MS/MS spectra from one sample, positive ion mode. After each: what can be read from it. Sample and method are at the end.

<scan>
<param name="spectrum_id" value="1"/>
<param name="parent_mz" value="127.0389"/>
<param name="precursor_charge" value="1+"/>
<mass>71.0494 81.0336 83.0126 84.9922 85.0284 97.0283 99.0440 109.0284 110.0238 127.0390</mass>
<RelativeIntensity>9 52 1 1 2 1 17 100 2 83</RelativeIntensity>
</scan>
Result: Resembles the [M+H]+ spectrum of a known compound (Cc1cc(O)c(C)o1, m/z 113.0597); the precursor differs by +O -H2. (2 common, 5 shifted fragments) That gives C6H6O3 ([M+H]+). Probably CH2 oxidized to a carbonyl; the site is not known. The formula is firmer than the structure. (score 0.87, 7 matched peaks). Observed at 5.0 min.
Peaks:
- 71.0494 C4H7O+ loss of C2O2
- 81.0336 C5H5O+ loss of CH2O2
- 83.0126 C4H3O2+ loss of C2H4O
- 84.9922 C3HO3+ loss of C3H6
- 85.0284 C4H5O2+ loss of C2H2O
- 99.0440 C5H7O2+ loss of CO
- 109.0284 C6H5O2+ loss of H2O
- 127.0390 precursor

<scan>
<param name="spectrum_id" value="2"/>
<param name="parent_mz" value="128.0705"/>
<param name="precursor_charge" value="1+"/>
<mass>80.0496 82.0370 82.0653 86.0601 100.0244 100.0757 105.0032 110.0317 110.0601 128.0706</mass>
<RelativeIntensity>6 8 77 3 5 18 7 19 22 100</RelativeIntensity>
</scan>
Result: Ion formula C6H10NO2+; adduct and structure open. Observed at 5.0 min.
Peaks:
- 80.0496 C5H6N+ loss of CH4O2
- 82.0653 C5H8N+ loss of CH2O2
- 86.0601 C4H8NO+ loss of C2H2O
- 100.0757 C5H10NO+ loss of CO
- 110.0601 C6H8NO+ loss of H2O
- 128.0706 precursor

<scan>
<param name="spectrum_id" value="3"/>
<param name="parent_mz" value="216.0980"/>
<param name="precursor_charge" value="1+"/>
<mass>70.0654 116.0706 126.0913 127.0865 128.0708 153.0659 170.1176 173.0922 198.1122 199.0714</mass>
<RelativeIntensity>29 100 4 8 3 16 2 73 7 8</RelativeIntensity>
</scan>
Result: Likely formula C8H13N3O4 ([M+H]+, ion C8H14N3O4+). Class: Carboxylic acids and derivatives. Observed at 5.0 min.
Peaks:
- 70.0654 C4H8N+
- 116.0706 C5H10NO2+
- 127.0865 C6H11N2O+ loss of C2H3NO3
- 153.0659 C7H9N2O2+ loss of CH5NO2
- 173.0922 C7H13N2O3+ loss of HNCO
- 199.0714 C8H11N2O4+ loss of NH3
Candidates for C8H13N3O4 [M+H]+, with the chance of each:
- NC(=O)NCC(=O)N1CCCC1C(=O)O (in silico) 22%
- something else 78%

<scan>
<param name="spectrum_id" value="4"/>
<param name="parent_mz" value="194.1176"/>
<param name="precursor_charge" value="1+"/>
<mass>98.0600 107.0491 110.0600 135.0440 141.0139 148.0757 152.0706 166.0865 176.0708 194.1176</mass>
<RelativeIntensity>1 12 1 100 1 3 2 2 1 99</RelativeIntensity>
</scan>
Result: Ion formula C11H16NO2+; adduct and structure open. Observed at 5.0 min.
Peaks:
- 107.0491 C7H7O+ loss of C4H9NO
- 135.0440 C8H7O2+ loss of C3H9N
- 194.1176 precursor

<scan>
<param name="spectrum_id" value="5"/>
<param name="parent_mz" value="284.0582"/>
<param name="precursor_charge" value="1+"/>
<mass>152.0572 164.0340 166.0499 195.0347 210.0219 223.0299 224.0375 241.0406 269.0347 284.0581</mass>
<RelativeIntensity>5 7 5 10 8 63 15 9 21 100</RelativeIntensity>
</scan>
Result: Best formula C12H13NO5S as [M+H]+; not identified further. Observed at 5.0 min.
Peaks:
- 164.0340 C8H6NO3+
- 166.0499 C8H8NO3+
- 195.0347 C9H9NO2S+•
- 210.0219 C9H8NO3S+ loss of C3H6O2
- 223.0299 C10H9NO3S+•
- 224.0375 C10H10NO3S+ loss of C2H4O2
- 241.0406 C10H11NO4S+•
- 269.0347 C11H11NO5S+•
- 284.0581 precursor

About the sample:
Organism or sample type: Ampelomyces
Mass spectrometer: Q Exactive
Study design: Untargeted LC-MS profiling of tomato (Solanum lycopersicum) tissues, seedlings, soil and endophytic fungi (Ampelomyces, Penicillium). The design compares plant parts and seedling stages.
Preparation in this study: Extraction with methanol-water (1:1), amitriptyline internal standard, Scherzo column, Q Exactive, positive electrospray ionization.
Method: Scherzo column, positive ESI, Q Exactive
Extract: methanol-water (1:1)
Material: fungal Filtrate
Data set: Tomato Endophyte Positive Mode
Tags: Tomato, Endophyte
MassIVE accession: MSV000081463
